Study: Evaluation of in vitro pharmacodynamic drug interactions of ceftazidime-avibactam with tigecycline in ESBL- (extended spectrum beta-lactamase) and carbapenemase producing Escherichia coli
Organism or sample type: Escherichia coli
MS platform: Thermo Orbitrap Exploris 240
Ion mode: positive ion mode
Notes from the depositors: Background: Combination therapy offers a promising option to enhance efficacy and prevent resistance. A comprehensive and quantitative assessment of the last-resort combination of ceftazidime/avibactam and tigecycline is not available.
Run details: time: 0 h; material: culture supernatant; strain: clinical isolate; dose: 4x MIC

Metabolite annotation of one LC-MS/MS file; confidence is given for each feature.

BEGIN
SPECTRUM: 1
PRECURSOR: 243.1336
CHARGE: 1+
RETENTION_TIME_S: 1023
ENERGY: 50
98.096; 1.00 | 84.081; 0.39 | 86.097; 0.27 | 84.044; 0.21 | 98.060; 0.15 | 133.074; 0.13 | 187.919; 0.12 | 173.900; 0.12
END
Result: Ion formula C11H19N2O4+; adduct and structure open. Confidence 0.99.
Peak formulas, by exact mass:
  98.096 C6H12N+
  98.060 C5H8NO+
  86.097 C5H12N+
  84.081 C5H10N+
  84.044 C4H6NO+

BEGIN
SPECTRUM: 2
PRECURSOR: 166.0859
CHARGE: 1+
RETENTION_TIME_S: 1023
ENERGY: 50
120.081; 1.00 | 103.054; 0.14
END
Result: Level 2: Phenylalanine | C9H11NO2 | [M+H]+ | NC(Cc1ccccc1)C(=O)O. Class: Organic acids and derivatives > Carboxylic acids and derivatives.
Peak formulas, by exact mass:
  120.081 C8H10N+ (loss of CH2O2)
  103.054 C8H7+ (loss of CH5NO2)

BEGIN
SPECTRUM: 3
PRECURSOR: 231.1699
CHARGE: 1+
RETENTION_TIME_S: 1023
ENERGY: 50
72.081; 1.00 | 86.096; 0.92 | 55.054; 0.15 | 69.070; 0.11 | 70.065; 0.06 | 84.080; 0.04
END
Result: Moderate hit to ValylIsoleucine, CCC(C)C(NC(=O)C(N)C(C)C)C(=O)O; C11H22N2O3 as [M+H]+. The formula is firmer than the structure. Class: Organic acids and derivatives > Carboxylic acids and derivatives.
Peak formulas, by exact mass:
  86.096 C5H12N+
  84.080 C5H10N+
  72.081 C4H10N+
  70.065 C4H8N+
  55.054 C4H7+

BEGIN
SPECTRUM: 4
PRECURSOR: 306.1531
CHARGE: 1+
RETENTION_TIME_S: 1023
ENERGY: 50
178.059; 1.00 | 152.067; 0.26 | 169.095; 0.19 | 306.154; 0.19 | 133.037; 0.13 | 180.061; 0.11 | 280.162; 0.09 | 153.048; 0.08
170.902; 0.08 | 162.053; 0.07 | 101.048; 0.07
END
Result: Ion C12H21N5NaO3+, likely [M+Na]+ of C12H21N5O3; structure open. Class: Carboxylic acids and derivatives. Confidence 0.95.
Peak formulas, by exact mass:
  306.154 C12H21N5NaO3+ (precursor)
  178.059 C6H9N3NaO2+
  169.095 C6H14N2NaO2+
  152.067 C6H11NNaO2+
  133.037 C5H6N2NaO+
Structure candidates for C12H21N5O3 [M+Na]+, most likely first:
  lysylhistidine, NCCCCC(N)C(=O)NC(Cc1cnc[nH]1)C(=O)O: 28%
  Histidinyl-Lysine, NCCCCC(NC(=O)C(N)Cc1c[nH]cn1)C(=O)O: 6%
  something else: 66%

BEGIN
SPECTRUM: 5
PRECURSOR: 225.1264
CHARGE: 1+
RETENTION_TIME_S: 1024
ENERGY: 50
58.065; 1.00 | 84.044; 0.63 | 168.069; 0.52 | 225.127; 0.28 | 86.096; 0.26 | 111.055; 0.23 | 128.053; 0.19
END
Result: Ion formula C8H21N2O3S+; adduct and structure open. Class: Organic sulfonic acids and derivatives. Confidence 1.00.
Peak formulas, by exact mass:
  225.127 C8H21N2O3S+ (precursor)
  168.069 C5H14NO3S+ (loss of C3H7N)
  128.053 C6H10NS+ (loss of C2H11NO3)
  111.055 C5H7N2O+
  86.096 C5H12N+
  84.044 C4H6NO+
  58.065 C3H8N+
Structure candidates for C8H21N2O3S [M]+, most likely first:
  3-aminopropyl-dimethyl-(3-sulfopropyl)azanium, C[N+](C)(CCCN)CCCS(=O)(=O)O: 30%
  something else: 70%

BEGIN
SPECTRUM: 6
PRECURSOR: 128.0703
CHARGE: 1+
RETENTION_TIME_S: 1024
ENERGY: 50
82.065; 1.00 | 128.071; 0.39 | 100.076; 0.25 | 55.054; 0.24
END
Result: Ion formula C6H10NO2+; adduct and structure open. Confidence 1.00.
Peak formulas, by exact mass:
  128.071 C6H10NO2+ (precursor)
  100.076 C5H10NO+ (loss of CO)
  82.065 C5H8N+ (loss of CH2O2)
  55.054 C4H7+ (loss of C2H3NO2)
Structure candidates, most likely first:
  O=C(O)C1=NCCCC1 as [M+H]+: 31%
  Isoguvacine, O=C(O)C1=CCNCC1 as [M+H]+: 7%
  O=C(O)C1CCC(O)CN1 as [M+H-H2O]+: 4%
  4-Methylene-proline, C=C1CNC(C(=O)O)C1 as [M+H]+: 4%
  something else: 54%

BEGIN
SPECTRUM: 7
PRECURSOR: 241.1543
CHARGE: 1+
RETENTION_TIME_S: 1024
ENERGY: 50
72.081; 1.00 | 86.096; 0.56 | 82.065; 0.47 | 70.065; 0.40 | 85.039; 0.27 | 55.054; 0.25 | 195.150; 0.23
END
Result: Ion formula C12H21N2O3+; adduct and structure open. Class: Carboxylic acids and derivatives. Confidence 1.00.
Peak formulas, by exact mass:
  195.150 C11H19N2O+ (loss of CH2O2)
  86.096 C5H12N+
  85.039 C3H5N2O+
  82.065 C5H8N+
  72.081 C4H10N+
  70.065 C4H8N+
  55.054 C4H7+

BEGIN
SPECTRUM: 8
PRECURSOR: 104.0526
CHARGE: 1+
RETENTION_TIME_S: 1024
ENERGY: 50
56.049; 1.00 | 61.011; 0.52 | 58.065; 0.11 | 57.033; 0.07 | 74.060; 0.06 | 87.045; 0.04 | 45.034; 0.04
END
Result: Ion formula C4H10NS+; adduct and structure open. Possibly formed in the source. Confidence 1.00.
Peak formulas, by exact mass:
  61.011 C2H5S+ (loss of C2H5N)
  58.065 C3H8N+ (loss of CH2S)
  56.049 C3H6N+ (loss of CH4S)

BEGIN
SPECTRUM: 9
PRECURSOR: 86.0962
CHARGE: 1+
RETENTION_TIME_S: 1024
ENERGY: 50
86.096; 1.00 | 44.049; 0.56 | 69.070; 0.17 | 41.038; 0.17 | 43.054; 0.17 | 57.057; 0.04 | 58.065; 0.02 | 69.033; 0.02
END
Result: Ion formula C5H12N+; adduct and structure open. Possibly formed in the source. Confidence 1.00.
Peak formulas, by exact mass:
  86.096 C5H12N+ (precursor)
  69.070 C5H9+ (loss of NH3)
  58.065 C3H8N+ (loss of C2H4)
  44.049 C2H6N+ (loss of C3H6)
  43.054 C3H7+ (loss of C2H5N)
  41.038 C3H5+ (loss of C2H7N)

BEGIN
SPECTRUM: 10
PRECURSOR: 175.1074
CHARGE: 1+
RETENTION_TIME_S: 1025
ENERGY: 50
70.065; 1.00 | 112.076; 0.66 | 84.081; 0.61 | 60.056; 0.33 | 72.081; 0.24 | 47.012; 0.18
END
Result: Ion formula C7H15N2O3+; adduct and structure open. Class: Carboxylic acids and derivatives. Confidence 0.99.
Peak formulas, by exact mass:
  112.076 C6H10NO+ (loss of CH5NO2)
  84.081 C5H10N+ (loss of C2H5NO3)
  72.081 C4H10N+
  70.065 C4H8N+
  47.012 CH3O2+
Structure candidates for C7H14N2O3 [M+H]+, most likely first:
  N-epsilon-Formyl-L-lysine, NC(CCCCNC=O)C(=O)O: 20%
  something else: 80%

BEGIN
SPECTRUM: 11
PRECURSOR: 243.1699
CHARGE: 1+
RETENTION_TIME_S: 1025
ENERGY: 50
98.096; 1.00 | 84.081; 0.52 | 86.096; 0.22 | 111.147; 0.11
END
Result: Ion formula C12H23N2O3+; adduct and structure open. Confidence 0.95.
Peak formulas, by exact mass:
  98.096 C6H12N+
  86.096 C5H12N+
  84.081 C5H10N+

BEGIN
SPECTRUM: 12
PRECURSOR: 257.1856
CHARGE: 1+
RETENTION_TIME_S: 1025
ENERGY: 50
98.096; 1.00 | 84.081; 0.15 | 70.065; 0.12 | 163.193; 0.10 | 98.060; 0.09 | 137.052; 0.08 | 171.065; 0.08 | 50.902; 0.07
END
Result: Ion formula C13H25N2O3+; adduct and structure open. Confidence 0.97.
Peak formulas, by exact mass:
  98.096 C6H12N+
  98.060 C5H8NO+
  84.081 C5H10N+
  70.065 C4H8N+
